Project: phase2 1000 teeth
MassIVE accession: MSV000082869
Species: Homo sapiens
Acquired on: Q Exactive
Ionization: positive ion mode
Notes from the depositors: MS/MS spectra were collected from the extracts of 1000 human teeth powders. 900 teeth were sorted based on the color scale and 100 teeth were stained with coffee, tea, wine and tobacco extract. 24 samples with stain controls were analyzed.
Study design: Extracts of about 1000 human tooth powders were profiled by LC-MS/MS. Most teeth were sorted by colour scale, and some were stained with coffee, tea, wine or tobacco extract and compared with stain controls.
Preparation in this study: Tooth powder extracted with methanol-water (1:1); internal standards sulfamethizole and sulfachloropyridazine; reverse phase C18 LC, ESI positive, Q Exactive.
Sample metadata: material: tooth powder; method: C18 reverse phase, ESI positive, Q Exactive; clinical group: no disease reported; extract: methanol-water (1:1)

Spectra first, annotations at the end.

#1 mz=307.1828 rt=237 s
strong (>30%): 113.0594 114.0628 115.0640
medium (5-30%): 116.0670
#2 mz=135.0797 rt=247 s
strong (>30%): 107.0489 [C7H7O+ loss of C2H4] 135.0801 [precursor]
medium (5-30%): 95.0490 [C6H7O+ loss of C3H4] 107.0853 [C8H11+ loss of CO]
weak (<5%): 79.0542 91.0541 105.0698
#3 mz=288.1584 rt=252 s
strong (>30%): 135.0437 [C8H7O2+ methylenedioxybenzyl or methoxybenzoyl] 288.1585 [precursor]
medium (5-30%): 86.0963 [C5H12N+] 138.0909 [C8H12NO+ loss of C9H10O2]
weak (<5%): 84.0807 [C5H10N+ tetrahydropyridinium (piperidine type)] 98.0962 [C6H12N+ loss of C11H10O3] 112.0754 [C6H10NO+ loss of C11H12O2] 113.0594 114.0628 131.0489 [C9H7O+ loss of C8H15NO2] 153.1146 161.0594 [C10H9O2+ loss of C7H13NO] 175.0753 [C11H11O2+ loss of C6H11NO] 203.0696 [C12H11O3+ loss of C5H11N]
#4 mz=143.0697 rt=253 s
strong (>30%): 79.0179 [C5H3O+ loss of C2H8O2] 88.0230 143.0700 [precursor]
medium (5-30%): 87.0440 [C4H7O2+ loss of C3H4O]
weak (<5%): 98.0600
#5 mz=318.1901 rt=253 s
strong (>30%): 83.0491 [C5H7O+] 127.0750 [C7H11O2+ loss of C8H17NO4]
medium (5-30%): 113.0594 [C6H9O2+]
#6 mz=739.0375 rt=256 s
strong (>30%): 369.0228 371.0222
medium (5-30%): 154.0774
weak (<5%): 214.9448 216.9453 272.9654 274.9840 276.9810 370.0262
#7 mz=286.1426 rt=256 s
strong (>30%): 201.0540 [C12H9O3+ loss of C5H11N] 286.1427 [precursor]
medium (5-30%): 112.0754 [C6H10NO+ loss of C11H10O2] 135.0436 [C8H7O2+ loss of C9H13NO] 143.0488 [C10H7O+ loss of C7H13NO2] 171.0437 [C11H7O2+ loss of C6H13NO]
weak (<5%): 84.0807 [C5H10N+ tetrahydropyridinium (piperidine type)] 86.0963 [C5H12N+] 115.0538 [C9H7+ loss of C8H13NO3] 173.0592 [C11H9O2+ loss of C6H11NO]
#8 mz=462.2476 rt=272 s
strong (>30%): 113.0594 [C6H9O2+] 129.0543 [C6H9O3+] 135.0801 [C9H11O+] 159.0801 [C11H11O+] 177.0906 [C11H13O2+] 179.1062 [C11H15O2+]
medium (5-30%): 107.0489 [C7H7O+] 223.1325 [C13H19O3+] 235.1323 [C14H19O3+] 263.1269 [C15H19O4+ loss of C10H17NO3] 307.1527 [C17H23O5+ loss of C8H13NO2]
weak (<5%): 91.0540 101.0595 143.0700 [C7H11O3+] 161.0957 [C11H13O+] 173.0958 191.1062 [C12H15O2+] 195.1011 201.0905 209.1168 279.1582 311.1468
#9 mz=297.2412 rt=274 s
strong (>30%): 81.0699 [C6H9+] 95.0853 [C7H11+] 99.0803 [C6H11O+ loss of C12H22O2] 121.1009 [C9H13+ loss of C9H20O3] 261.2205 [C18H29O+ loss of 2 H2O] 279.2310 [C18H31O2+ loss of H2O]
medium (5-30%): 79.0543 [C6H7+] 83.0855 [C6H11+] 85.0647 [C5H9O+] 91.0542 [C7H7+] 93.0697 [C7H9+] 97.0647 [C6H9O+] 97.1010 [C7H13+] 105.0696 [C8H9+ loss of C10H24O3] 107.0853 [C8H11+ loss of C10H22O3] 109.1010 [C8H13+ loss of C10H20O3] 119.0853 [C9H11+ loss of C9H22O3] 123.1165 [C9H15+ loss of C9H18O3] 131.0853 [C10H11+ loss of C8H22O3] 133.1008 [C10H13+ loss of C8H20O3] 135.1165 [C10H15+ loss of C8H18O3] 137.1321 [C10H17+ loss of C8H16O3] 139.1114 [C9H15O+ loss of C9H18O2] 145.1009 [C11H13+ loss of C7H20O3] 147.1165 [C11H15+ loss of C7H18O3] 149.1320 [C11H17+ loss of C7H16O3] 159.1167 [C12H15+ loss of C6H18O3] 161.1321 [C12H17+ loss of C6H16O3] 163.1114 [C11H15O+ loss of C7H18O2] 163.1478 [C12H19+ loss of C6H14O3] 165.1271 [C11H17O+ loss of C7H16O2] 173.1322 203.1273 243.2103 [C18H27+ loss of 3 H2O] 297.2418 [precursor]
weak (<5%): 153.1271 [C10H17O+ loss of C8H16O2]
#10 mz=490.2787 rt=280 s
strong (>30%): 101.0595 [C5H9O2+] 113.0595 [C6H9O2+] 121.1009 [C9H13+] 165.0907 [C10H13O2+] 179.1062 [C11H15O2+] 180.1011 [C10H14NO2+] 199.0960 [C10H15O4+] 490.2790 [precursor]
medium (5-30%): 83.0491 [C5H7O+] 83.0855 [C6H11+] 93.0697 [C7H9+] 107.0853 [C8H11+] 111.0802 [C7H11O+] 129.0907 [C7H13O2+] 135.0801 [C9H11O+] 145.0856 [C7H13O3+] 149.0957 [C10H13O+] 152.0703 [C8H10NO2+] 161.0958 [C11H13O+] 175.1477 [C13H19+] 177.1633 [C13H21+] 192.1013 [C11H14NO2+] 193.1582 [C13H21O+] 201.1118 [C10H17O4+] 203.1427 [C14H19O+] 205.1581 [C14H21O+] 221.1532 [C14H21O2+] 225.1117 [C12H17O4+] 239.1270 [C13H19O4+] 249.1481 [C15H21O3+] 267.1584 [C15H23O4+] 293.1737 [C17H25O4+ loss of C10H15NO3] 311.1841 [C17H27O5+ loss of C10H13NO2] 321.1688 [C18H25O5+ loss of C9H15NO2] 427.2470 [C26H35O5+ loss of CH5NO2]
weak (<5%): 455.2418 [C27H35O6+ loss of H2O + NH3]
#11 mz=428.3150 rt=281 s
strong (>30%): 428.3152 [precursor]
medium (5-30%): 91.0541 [C7H7+] 336.2524 [C20H34NO3+ loss of C7H8] 337.2603 [C20H35NO3+•]
weak (<5%): 90.0912 [C4H12NO+] 113.0595 [C6H9O2+] 116.1069 [C6H14NO+] 134.0963 [C9H12N+] 135.0801 [C9H11O+] 135.1040 143.0701 177.0907 193.0851 199.9424 217.9529 224.1272 [C12H18NO3+] 316.1903 [C19H26NO3+ loss of C8H16]
#12 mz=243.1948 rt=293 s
strong (>30%): 83.0855 [C6H11+ loss of C8H16O3] 87.0440 [C4H7O2+ loss of C10H20O] 97.1010 [C7H13+ loss of C7H14O3]
weak (<5%): 81.0698 [C6H9+ loss of C8H18O3]
#13 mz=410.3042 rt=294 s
strong (>30%): 410.3045 [precursor]
medium (5-30%): 91.0540 [C7H7+] 318.2417 [C20H32NO2+ loss of C7H8]
weak (<5%): 86.0600 [C4H8NO+] 113.0594 [C6H9O2+] 116.1071 [C6H14NO+] 160.1115 319.2494 [C20H33NO2+•]
#14 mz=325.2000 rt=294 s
strong (>30%): 209.1167 [C12H17O3+ loss of C6H12O2] 237.1116 [C13H17O4+ loss of C5H12O]
medium (5-30%): 153.0543 [C8H9O3+ loss of C10H20O2] 181.0490 [C9H9O4+ loss of C9H20O] 191.1062 [C12H15O2+ loss of C6H14O3] 269.1375 [C14H21O5+ loss of C4H8] 293.1737 [C17H25O4+ loss of CH4O] 325.1992 [precursor]
weak (<5%): 86.0963 111.0437 [C6H7O2+] 115.0385 181.1214 219.1012 251.1272
#15 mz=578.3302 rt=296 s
strong (>30%): 113.0594 [C6H9O2+] 291.1580 [C17H23O4+]
medium (5-30%): 89.0595 135.0800 [C9H11O+] 161.0957 [C11H13O+] 205.1218 [C13H17O2+] 311.1840 [C17H27O5+]
weak (<5%): 133.0644 133.0855 223.1324
#16 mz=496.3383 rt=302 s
strong (>30%): 104.1067 [C5H14NO+] 184.0727 [C5H15NO4P+]
medium (5-30%): 86.0963 [C5H12N+] 124.9994 [C2H6O4P+] 143.0698 [C7H11O3+] 144.0732 173.0956 [C12H13O+] 174.0990 478.3278 [C24H49NO6P+ loss of H2O] 496.3383 [precursor]
weak (<5%): 313.2724
#17 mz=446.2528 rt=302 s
strong (>30%): 113.0594 [C6H9O2+]
medium (5-30%): 135.0800 [C9H11O+] 179.1062 [C11H15O2+] 180.1014 [C10H14NO2+] 223.1324 [C13H19O3+] 247.1322 [C15H19O3+ loss of C10H17NO3] 446.2551 [precursor]
weak (<5%): 91.0540 121.1009 152.0703 191.1062 192.1010 221.1532 249.1477
#18 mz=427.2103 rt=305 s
strong (>30%): 135.0800 [C9H11O+] 173.0956 [C12H13O+] 209.1166 [C12H17O3+]
medium (5-30%): 107.0488 [C7H7O+] 143.0699 [C7H11O3+]
weak (<5%): 145.0644 191.1061 [C12H15O2+]

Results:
1 (307.1828): No annotation.
2 (135.0797): Ion formula C9H11O+; adduct and structure open. Likely class: Phenol ethers.
3 (288.1584): [M+H]+ of Piperanine (C17H21NO3); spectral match. O=C(C=CCCc1ccc2c(c1)OCO2)N1CCCCC1. (Organoheterocyclic compounds > Benzodioxoles)
4 (143.0697): Ion formula C7H11O3+; adduct and structure open. May be an in-source fragment.
5 (318.1901): C15H28NO6+; most likely C15H24O6 as [M+NH4]+. No structure assigned.
Candidates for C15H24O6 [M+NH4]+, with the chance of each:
- C=C(C)C(=O)OCCOCCOCCOC(=O)C(C)=CC (in silico) 0.21
- other 0.79
6 (739.0375): No confident match or formula.
7 (286.1426): Level 2: Piperine | C17H19NO3 | [M+H]+ | C1CCCCN1C(=O)C=CC=Cc1ccc2c(c1)OCO2. Class: Alkaloids and derivatives.
8 (462.2476): C25H36NO7+; most likely C25H32O7 as [M+NH4]+. No structure assigned. Likely class: Benzene and substituted derivatives.
9 (297.2412): Ion formula C18H33O3+; adduct and structure open.
10 (490.2787): Ion formula C27H40NO7+; adduct and structure open.
11 (428.3150): Ion formula C27H42NO3+; adduct and structure open.
12 (243.1948): Ion formula C14H27O3+; adduct and structure open.
13 (410.3042): Ion formula C27H40NO2+; adduct and structure open.
14 (325.2000): Ion formula probably C18H29O5+.
15 (578.3302): C31H48NO9+; most likely C31H44O9 as [M+NH4]+. No structure assigned. Likely class: Benzene and substituted derivatives.
Candidates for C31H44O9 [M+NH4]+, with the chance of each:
- C=C(C)C(=O)OCCOCCOc1ccc(C(C)(C)c2ccc(OCCOCCOCCOCCO)cc2)cc1 (in silico) 0.19
- other 0.81
16 (496.3383): Level 3: LPC 16:0 | C24H50NO7P | [M+H]+. The spectrum gives chain length, not branching or attachment site.
17 (446.2528): Ion formula C25H36NO6+; adduct and structure open.
18 (427.2103): Ion formula C25H31O6+; adduct and structure open. Likely class: Benzene and substituted derivatives.
